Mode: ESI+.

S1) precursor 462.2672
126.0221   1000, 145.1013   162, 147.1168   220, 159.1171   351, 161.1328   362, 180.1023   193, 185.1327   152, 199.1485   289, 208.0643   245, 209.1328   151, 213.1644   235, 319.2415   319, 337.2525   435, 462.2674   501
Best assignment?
Level 3: related to the [M+H-2H2O]+ ion of taurohyocholic acid, CC(CCC(=O)NCCS(=O)(=O)O)C1CCC2C3C(O)C(O)C4CC(O)CCC4(C)C3CCC12C, with -H2O (-18.0106 Da). That gives C26H40NO4S+. The formula is firmer than the structure. RT 221 s.

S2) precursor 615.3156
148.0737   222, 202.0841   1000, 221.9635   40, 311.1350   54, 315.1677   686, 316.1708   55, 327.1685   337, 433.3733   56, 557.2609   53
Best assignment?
Likely formula C33H44N4O6 ([M+Na]+, ion C33H44N4NaO6+). Class: Tetrapyrroles and derivatives. RT 397 s.
Structure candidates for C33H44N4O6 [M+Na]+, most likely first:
- C=CC1=C(C)C(Cc2[nH]c(CC3=C(CCC(=O)O)C(C)C(=CC4NC(=O)C(C)C4CC)N3)c(CCC(=O)O)c2C)NC1=O, p=0.14
- not listed, p=0.86

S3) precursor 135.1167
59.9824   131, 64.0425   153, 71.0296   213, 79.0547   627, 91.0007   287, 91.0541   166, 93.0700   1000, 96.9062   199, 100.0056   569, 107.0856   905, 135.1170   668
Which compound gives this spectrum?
The ion is C10H15+. RT 451 s.

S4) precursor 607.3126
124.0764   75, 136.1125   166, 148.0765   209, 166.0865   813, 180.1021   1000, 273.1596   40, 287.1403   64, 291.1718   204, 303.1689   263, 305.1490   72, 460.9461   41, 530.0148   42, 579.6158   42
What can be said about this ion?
Likely formula C33H42N4O7 ([M+H]+, ion C33H43N4O7+). Class: Tetrapyrroles and derivatives. RT 267 s.

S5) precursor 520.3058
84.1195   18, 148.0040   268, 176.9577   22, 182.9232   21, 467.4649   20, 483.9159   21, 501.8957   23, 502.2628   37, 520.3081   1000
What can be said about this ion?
Likely formula C27H47NO5S ([M+Na]+, ion C27H47NNaO5S+). This ion alone may not settle the call. RT 250 s.

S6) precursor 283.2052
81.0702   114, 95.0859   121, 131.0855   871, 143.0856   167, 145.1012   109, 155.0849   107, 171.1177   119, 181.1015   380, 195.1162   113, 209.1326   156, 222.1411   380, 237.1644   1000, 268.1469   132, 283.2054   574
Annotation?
The ion is C20H27O+. RT 260 s.

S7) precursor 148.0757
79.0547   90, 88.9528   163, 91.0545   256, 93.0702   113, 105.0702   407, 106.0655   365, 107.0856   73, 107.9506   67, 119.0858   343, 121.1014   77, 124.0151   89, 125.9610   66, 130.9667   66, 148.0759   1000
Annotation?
The ion is C9H10NO+. RT 211 s.
Structure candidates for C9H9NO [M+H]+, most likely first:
- O=C1CCc2ccccc2N1, p=0.19
- 2,3-dihydro-1H-quinolin-4-one, O=C1CCNc2ccccc21, p=0.07
- Indole-3-carbinol, OCc1c[nH]c2ccccc12, p=0.04
- not listed, p=0.70

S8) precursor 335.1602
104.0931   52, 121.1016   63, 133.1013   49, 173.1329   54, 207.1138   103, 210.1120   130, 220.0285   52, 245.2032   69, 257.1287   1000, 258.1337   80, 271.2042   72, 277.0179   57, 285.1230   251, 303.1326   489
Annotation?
Likely formula C17H22N2O5 ([M+H]+, ion C17H23N2O5+). RT 214 s.

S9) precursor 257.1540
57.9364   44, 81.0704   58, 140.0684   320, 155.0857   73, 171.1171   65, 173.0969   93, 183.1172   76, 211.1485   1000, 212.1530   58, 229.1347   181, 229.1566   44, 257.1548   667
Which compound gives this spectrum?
The ion is C17H21O2+. RT 214 s.
Structure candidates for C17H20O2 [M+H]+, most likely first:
- CC12CCCC3(C)c4ccccc4C(C(=O)OC1)C23, p=0.06
- 3-phenyladamantane-1-carboxylic acid, O=C(O)C12CC3CC(C1)CC(c1ccccc1)(C3)C2, p=0.05
- CC1(C)CC2CC=CCC2(C(=O)O)c2ccccc21, p=0.04
- 2-(3,4,5,6,7,8-hexahydroanthracen-1-yl)propanoic acid, CC(C(=O)O)C1=CCCc2cc3c(cc21)CCCC3, p=0.03
- not listed, p=0.82

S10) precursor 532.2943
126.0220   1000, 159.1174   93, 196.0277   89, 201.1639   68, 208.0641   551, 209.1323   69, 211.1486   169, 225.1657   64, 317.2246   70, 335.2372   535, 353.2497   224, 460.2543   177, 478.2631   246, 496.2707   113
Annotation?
Likely formula C26H45NO8S ([M+H]+, ion C26H46NO8S+). Class: Steroids and steroid derivatives. RT 201 s.
Structure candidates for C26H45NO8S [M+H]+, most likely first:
- CC(CCC(=O)NCCS(=O)(=O)O)C1C(O)CC2C3C(O)C(O)C4CC(O)CCC4(C)C3CCC21C (in silico), p=0.09
- CC(CCC(=O)NCCS(=O)(=O)O)C1CCC2C3C(O)CC4C(O)C(O)CCC4(C)C3CC(O)C12C, p=0.07
- CC(CCC(=O)NCCS(=O)(=O)O)C1CCC2(O)C3C(O)CC4CC(O)CC(O)C4(C)C3CCC12C, p=0.07
- not listed, p=0.77

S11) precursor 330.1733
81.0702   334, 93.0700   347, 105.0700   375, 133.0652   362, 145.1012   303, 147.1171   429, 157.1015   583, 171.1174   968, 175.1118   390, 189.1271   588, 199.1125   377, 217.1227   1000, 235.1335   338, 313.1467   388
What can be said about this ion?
The ion is C16H28NO4S+. RT 216 s.

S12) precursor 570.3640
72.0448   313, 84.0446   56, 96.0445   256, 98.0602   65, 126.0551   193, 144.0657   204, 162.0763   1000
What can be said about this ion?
Likely formula C30H51NO9 ([M+H]+, ion C30H52NO9+). RT 212 s.

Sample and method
Source: Rattus norvegicus
MS platform: Q Exactive
Preparation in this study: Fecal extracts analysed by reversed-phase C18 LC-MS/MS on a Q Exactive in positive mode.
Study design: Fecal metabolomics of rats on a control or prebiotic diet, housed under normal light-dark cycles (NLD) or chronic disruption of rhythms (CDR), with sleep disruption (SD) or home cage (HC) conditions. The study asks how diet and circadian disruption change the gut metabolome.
Treatment: control diet
Setting: chronic disruption of rhythms
Material: feces
Dataset: ONR Primary - Rat - fecal
Tags: ONR, Stool, metabolomics, sleep, GNPS
Accession: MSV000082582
